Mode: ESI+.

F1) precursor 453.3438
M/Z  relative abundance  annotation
96.0813  97  C6H10N+
113.1081  83  C6H13N2+
114.0918  621  C6H12NO+
208.1806  105  C12H22N3+
209.1654  999  C12H21N2O+
226.1918  203  C12H24N3O+
227.1761  360  C12H23N2O2+
228.1604  432  C12H22NO3+
265.1224  99
321.2657  155  C18H33N4O+ loss of C6H12O3
322.2498  848  C18H32N3O2+ loss of C6H13NO2
339.2761  262  C18H35N4O2+ loss of C6H10O2
340.2615  258
341.2442  340  C18H33N2O4+ loss of C6H12N2
344.2214  53
360.1962  78
378.2073  97
434.3499  157
435.3352  318  C24H43N4O3+ loss of H2O
436.3243  142
453.3459  253  C24H45N4O4+ precursor
Call: The ion is C24H45N4O4+. Class: Lactams. (p = 0.99). tR 224 s.

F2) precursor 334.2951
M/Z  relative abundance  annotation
102.0914  21
212.2374  24
242.2479  61  C15H32NO+ loss of C3H8O3
256.2637  999  C16H34NO+ loss of C2H6O3
286.2733  14
318.2998  134
Call: The ion is C18H40NO4+. (p = 0.93). tR 354 s.

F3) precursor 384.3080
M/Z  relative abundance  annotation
212.2374  74  C14H30N+ loss of C6H13NaO4
254.1370  109
286.2733  41  C17H36NO2+ loss of C3H7NaO2
300.2901  999  C18H38NO2+ loss of C2H5NaO2
344.3154  39
354.1888  583
362.3270  200
384.3088  324  C20H43NNaO4+ precursor
Call: The ion is C20H43NNaO4+. Another ion of the same compound would help confirm this. (p = 0.90). tR 355 s.

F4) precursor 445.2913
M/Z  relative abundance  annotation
186.1496  142  C10H20NO2+
214.1446  211  C11H20NO3+
232.1541  43  C11H22NO4+
314.1966  213  C16H28NO5+ loss of C6H13NO2
354.1892  151
399.2852  539  C21H39N2O5+ loss of CH2O2
427.2810  257  C22H39N2O6+ loss of H2O
445.2928  999  C22H41N2O7+ precursor
Call: C22H41N2O7+; most likely C22H40N2O7 as [M+H]+. No structure assigned. Another ion of the same compound would help confirm this. (p = 0.91). tR 394 s.

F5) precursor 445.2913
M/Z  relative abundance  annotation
72.0808  80  C4H10N+
186.1496  666  C10H20NO2+
214.1446  427  C11H20NO3+
232.1540  53  C11H22NO4+
254.1368  62
270.1025  19
276.1185  32
314.1966  678  C16H28NO5+ loss of C6H13NO2
324.1470  13
353.2042  11
354.1892  917
356.1948  14
385.1431  32
399.2852  999  C21H39N2O5+ loss of CH2O2
413.1389  19
416.1593  10
427.2809  245  C22H39N2O6+ loss of H2O
445.2928  490  C22H41N2O7+ precursor
Call: C22H41N2O7+; most likely C22H40N2O7 as [M+H]+. No structure assigned. Class: Peptidomimetics. Another ion of the same compound would help confirm this. (p = 0.91). tR 394 s.

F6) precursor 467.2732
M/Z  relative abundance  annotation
72.0808  41  C4H10N+
186.1496  94  C10H20NO2+
254.1368  192  C11H21NNaO4+
270.1024  14
276.1185  43
353.2043  19
354.1597  14
354.1892  999
354.3618  18
467.2733  296  C22H40N2NaO7+ precursor
Call: C22H40N2NaO7+; most likely C22H40N2O7 as [M+Na]+. No structure assigned. Class: Peptidomimetics. (p = 0.98). tR 394 s.

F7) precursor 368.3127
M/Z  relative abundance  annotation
268.2637  160  C17H34NO+ loss of C3H9NaO2
284.2951  999  C18H38NO+ loss of C2H5NaO2
346.3311  116
368.3141  60  C20H43NNaO3+ precursor
Call: The ion is C20H43NNaO3+. Another ion of the same compound would help confirm this. (p = 0.96). tR 402 s.

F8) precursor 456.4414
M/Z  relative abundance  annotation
200.2020  246  C12H26NO+
283.2635  999  C18H35O2+ loss of C10H23NO
323.1871  77
456.4439  138  C28H58NO3+ precursor
Call: The ion is C28H58NO3+. (p = 0.98). tR 552 s.

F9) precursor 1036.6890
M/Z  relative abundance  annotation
455.2868  60
465.3319  14
483.3438  35
568.3698  22
578.4161  18
582.4099  17
596.4258  44
667.4378  64
685.4480  484
691.5010  17
709.5122  46
806.5283  16
808.5830  18
824.5389  17
877.5989  32
905.5962  47
919.6129  14
923.6037  30  C47H83N6O12+ loss of C6H11NO
937.6223  66  C48H85N6O12+ loss of C5H9NO
1008.6953  35  C52H94N7O12+ loss of CO
1018.6787  196  C53H92N7O12+ loss of H2O
1036.6895  999  C53H94N7O13+ precursor
Call: The ion is C53H94N7O13+. (p = 1.00). tR 612 s.

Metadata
Source: Bacillus
MS platform: Waters Vion IMS QTof
Study design: Fermentation broths of 20 Bacillus strains were tested for antibacterial activity against a highly lethal Vibrio strain. Strains fall into two phylogenetic groups (B1 and B2), with B2 showing stronger inhibition. Metabolomics with PCA and OPLS-DA was used to find biomarkers of the active group.
Extract: ethyl acetate
Strain: Bacillus phylogenetic group B1
Material: fermentation broth supernatant
Sample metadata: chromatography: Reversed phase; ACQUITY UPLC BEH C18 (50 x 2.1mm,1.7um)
Title: Metabolomics and Molecular Networking-Guided Screening of Bacillus-Derived Bioactive Compounds Against a Highly Lethal Vibrio Species
